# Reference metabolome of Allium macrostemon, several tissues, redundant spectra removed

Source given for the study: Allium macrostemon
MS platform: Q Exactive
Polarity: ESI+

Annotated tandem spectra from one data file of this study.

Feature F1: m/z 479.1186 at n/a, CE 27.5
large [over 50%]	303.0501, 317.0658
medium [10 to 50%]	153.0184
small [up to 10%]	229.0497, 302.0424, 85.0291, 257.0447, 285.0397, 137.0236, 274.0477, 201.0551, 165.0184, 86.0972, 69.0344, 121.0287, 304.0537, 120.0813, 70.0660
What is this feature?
Tentative: Isorhamnetin-3-O-glucoside (C22H22O12, [M+H]+), COc1cc(-c2oc3cc(O)cc(O)c3c(=O)c2OC2OC(CO)C(O)C(O)C2O)ccc1O, or a close isomer. The spectrum does not separate it from COc1c(-c2ccc(O)c(OC3OC(CO)C(O)C(O)C3O)c2)oc2cc(O)cc(O)c2c1=O. (Phenylpropanoids and polyketides > Flavonoids).
Annotated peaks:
  317.0658 C16H13O7+
  303.0501 C15H11O7+
  285.0397 C15H9O6+
  257.0447 C14H9O5+
  229.0497 C13H9O4+
  201.0551 C12H9O3+
  165.0184 C8H5O4+
  153.0184 C7H5O4+
  121.0287 C7H5O2+
  85.0291 C4H5O2+
  69.0344 C4H5O+

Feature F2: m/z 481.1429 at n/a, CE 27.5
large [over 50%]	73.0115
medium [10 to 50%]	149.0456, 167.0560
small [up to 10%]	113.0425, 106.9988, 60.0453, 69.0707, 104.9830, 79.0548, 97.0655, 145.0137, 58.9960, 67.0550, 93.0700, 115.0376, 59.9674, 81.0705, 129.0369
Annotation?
No annotation.

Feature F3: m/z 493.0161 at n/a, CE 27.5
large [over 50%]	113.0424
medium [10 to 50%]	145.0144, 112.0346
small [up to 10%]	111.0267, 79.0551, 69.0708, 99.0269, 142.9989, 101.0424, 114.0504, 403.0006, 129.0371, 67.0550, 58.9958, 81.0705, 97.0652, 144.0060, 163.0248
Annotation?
No confident match or formula.

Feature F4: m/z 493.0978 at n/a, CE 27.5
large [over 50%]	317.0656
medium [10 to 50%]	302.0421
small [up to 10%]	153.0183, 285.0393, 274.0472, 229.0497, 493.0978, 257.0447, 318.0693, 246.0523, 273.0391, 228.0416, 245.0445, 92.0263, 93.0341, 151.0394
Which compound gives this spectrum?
C22H21O13+; most likely C22H20O13 as [M+H]+. No structure assigned. Likely class: Flavonoids.
Annotated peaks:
  493.0978 C22H21O13+ precursor
  317.0656 C16H13O7+
  302.0421 C15H10O7+•
  285.0393 C15H9O6+
  153.0183 C7H5O4+

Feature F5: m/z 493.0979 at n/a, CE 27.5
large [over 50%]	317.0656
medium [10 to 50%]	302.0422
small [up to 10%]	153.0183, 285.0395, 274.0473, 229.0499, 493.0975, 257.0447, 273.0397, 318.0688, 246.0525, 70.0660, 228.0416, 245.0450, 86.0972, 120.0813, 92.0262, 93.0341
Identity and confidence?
C22H21O13+; most likely C22H20O13 as [M+H]+. No structure assigned. Likely class: Flavonoids.
Annotated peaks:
  493.0975 C22H21O13+ precursor
  317.0656 C16H13O7+
  302.0422 C15H10O7+•
  285.0395 C15H9O6+
  229.0499 C13H9O4+
  153.0183 C7H5O4+

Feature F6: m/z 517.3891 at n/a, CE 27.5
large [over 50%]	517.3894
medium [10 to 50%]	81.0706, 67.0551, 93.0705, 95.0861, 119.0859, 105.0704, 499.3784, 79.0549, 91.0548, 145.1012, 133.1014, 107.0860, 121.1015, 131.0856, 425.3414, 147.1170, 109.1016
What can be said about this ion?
Ion formula C32H53O5+; adduct and structure open.
Annotated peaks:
  517.3894 C32H53O5+ precursor
  499.3784 C32H51O4+
  425.3414 C29H45O2+
  147.1170 C11H15+
  145.1012 C11H13+
  133.1014 C10H13+
  131.0856 C10H11+
  121.1015 C9H13+
  119.0859 C9H11+
  109.1016 C8H13+
  107.0860 C8H11+
  105.0704 C8H9+
  95.0861 C7H11+
  93.0705 C7H9+
  91.0548 C7H7+
  81.0706 C6H9+
  79.0549 C6H7+
  67.0551 C5H7+

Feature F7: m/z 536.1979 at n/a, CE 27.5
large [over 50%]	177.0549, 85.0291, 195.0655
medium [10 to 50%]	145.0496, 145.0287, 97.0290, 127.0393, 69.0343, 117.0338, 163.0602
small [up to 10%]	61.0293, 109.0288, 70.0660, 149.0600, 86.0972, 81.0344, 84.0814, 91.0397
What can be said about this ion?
C22H34NO14+; most likely C22H30O14 as [M+NH4]+. No structure assigned. Likely class: Organooxygen compounds.
Annotated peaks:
  195.0655 C10H11O4+
  177.0549 C10H9O3+
  163.0602 C6H11O5+
  149.0600 C9H9O2+
  145.0496 C6H9O4+
  145.0287 C9H5O2+
  127.0393 C6H7O3+
  117.0338 C8H5O+
  109.0288 C6H5O2+
  97.0290 C5H5O2+
  91.0397 C3H7O3+
  85.0291 C4H5O2+
  81.0344 C5H5O+
  69.0343 C4H5O+
  61.0293 C2H5O2+
Chance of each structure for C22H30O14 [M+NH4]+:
  COc1cc(C=CC(=O)O)ccc1OC1OC(COC2OC(CO)C(O)C(O)C2O)C(O)C(O)C1O (in silico): 7%
  COc1cc(C=CC(=O)O)ccc1OC1OC(CO)C(OC2OC(CO)C(O)C(O)C2O)C(O)C1O: 4%
  COc1cc(C=CC(=O)O)ccc1OC1OC(CO)C(O)C(O)C1OC1OC(CO)C(O)C(O)C1O (in silico): 3%
  not listed: 86%

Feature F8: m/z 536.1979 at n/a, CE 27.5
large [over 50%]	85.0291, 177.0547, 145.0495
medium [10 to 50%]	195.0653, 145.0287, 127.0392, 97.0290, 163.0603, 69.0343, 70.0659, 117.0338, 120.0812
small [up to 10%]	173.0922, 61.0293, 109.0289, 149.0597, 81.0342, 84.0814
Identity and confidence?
C22H34NO14+; most likely C22H30O14 as [M+NH4]+. No structure assigned. Likely class: Organooxygen compounds.
Annotated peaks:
  195.0653 C10H11O4+
  177.0547 C10H9O3+
  163.0603 C6H11O5+
  149.0597 C9H9O2+
  145.0495 C6H9O4+
  145.0287 C9H5O2+
  127.0392 C6H7O3+
  117.0338 C8H5O+
  109.0289 C6H5O2+
  97.0290 C5H5O2+
  85.0291 C4H5O2+
  81.0342 C5H5O+
  69.0343 C4H5O+
  61.0293 C2H5O2+
Chance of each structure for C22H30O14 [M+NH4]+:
  COc1cc(C=CC(=O)O)ccc1OC1OC(COC2OC(CO)C(O)C(O)C2O)C(O)C(O)C1O (in silico): 7%
  COc1cc(C=CC(=O)O)ccc1OC1OC(CO)C(OC2OC(CO)C(O)C(O)C2O)C(O)C1O: 4%
  COc1cc(C=CC(=O)O)ccc1OC1OC(CO)C(O)C(O)C1OC1OC(CO)C(O)C(O)C1O (in silico): 3%
  not listed: 86%
